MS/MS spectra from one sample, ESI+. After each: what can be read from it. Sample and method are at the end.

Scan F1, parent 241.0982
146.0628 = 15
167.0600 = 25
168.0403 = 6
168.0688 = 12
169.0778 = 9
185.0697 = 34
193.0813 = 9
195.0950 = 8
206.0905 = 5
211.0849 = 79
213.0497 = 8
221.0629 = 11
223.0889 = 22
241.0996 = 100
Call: Main product ions: 211.0849 C13H11N2O+, 185.0697 C11H9N2O+. Likely formula C14H12N2O2 ([M+H]+, ion C14H13N2O2+). Confidence 0.95. Observed at 3.7 min.
Possible structures for C14H12N2O2 [M+H]+ (probability): 0.19 3-hydroxy-1-(9H-pyrido[3,4-b]indol-1-yl)propan-1-one, O=C(CCO)c1nccc2c1[nH]c1ccccc12 (in silico); 0.81 something else

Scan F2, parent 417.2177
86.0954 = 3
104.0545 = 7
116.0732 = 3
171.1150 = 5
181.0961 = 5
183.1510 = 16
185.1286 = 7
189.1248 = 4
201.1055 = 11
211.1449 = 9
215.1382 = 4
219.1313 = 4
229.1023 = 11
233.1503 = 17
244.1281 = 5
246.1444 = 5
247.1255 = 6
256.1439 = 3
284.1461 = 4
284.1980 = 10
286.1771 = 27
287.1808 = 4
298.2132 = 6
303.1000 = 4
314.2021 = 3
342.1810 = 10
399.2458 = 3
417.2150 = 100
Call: Likely formula C18H32N4O5S ([M+H]+, ion C18H33N4O5S+). Likely class: Polypeptides. Confidence 0.95. Observed at 2.2 min.

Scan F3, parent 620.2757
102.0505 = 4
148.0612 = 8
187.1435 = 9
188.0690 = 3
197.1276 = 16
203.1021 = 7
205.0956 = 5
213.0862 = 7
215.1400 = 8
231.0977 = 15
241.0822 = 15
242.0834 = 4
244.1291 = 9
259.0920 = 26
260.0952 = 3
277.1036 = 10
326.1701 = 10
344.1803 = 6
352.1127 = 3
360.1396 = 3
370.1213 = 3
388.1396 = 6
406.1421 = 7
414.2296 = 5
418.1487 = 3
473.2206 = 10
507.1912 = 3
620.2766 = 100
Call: Likely formula C25H41N5O13 ([M+H]+, ion C25H42N5O13+). Likely class: Polypeptides. Confidence 0.95. Observed at 1.0 min.

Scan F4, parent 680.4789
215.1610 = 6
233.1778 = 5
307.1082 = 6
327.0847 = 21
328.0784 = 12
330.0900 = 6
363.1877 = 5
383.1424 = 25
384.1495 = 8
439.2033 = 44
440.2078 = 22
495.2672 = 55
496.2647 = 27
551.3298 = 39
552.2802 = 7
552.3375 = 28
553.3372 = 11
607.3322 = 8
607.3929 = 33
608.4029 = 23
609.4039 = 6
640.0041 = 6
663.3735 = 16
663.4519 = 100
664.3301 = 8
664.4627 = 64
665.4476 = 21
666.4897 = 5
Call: The ion is C42H67NO4P+. Likely class: Organic phosphoric acids and derivatives. Confidence 0.94. Observed at 9.1 min.

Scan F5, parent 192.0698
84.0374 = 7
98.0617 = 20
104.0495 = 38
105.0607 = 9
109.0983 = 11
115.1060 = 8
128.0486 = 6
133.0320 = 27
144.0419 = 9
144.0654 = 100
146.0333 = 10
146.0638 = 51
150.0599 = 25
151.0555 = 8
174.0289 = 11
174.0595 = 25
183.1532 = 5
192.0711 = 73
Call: [M+H]+ of C7H13NO3S. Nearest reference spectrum N-acetyl-dl-methionine, OC(=O)C(CCSC)NC(C)=O; the fit is partial, so an isomer is as likely. Could also be CCCC(=O)NC(CS)C(=O)O. Compound class: Organic acids and derivatives > Carboxylic acids and derivatives. Observed at 1.5 min.

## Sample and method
Sample origin: Staphylococcus caprae
Instrument: maXis
Setting: healthy human skin isolate
Extract: methanol
Material: bacterial culture supernatant extract
Medium: Tryptic Soy Broth
Title: Staphylococcus healthy skin isolates
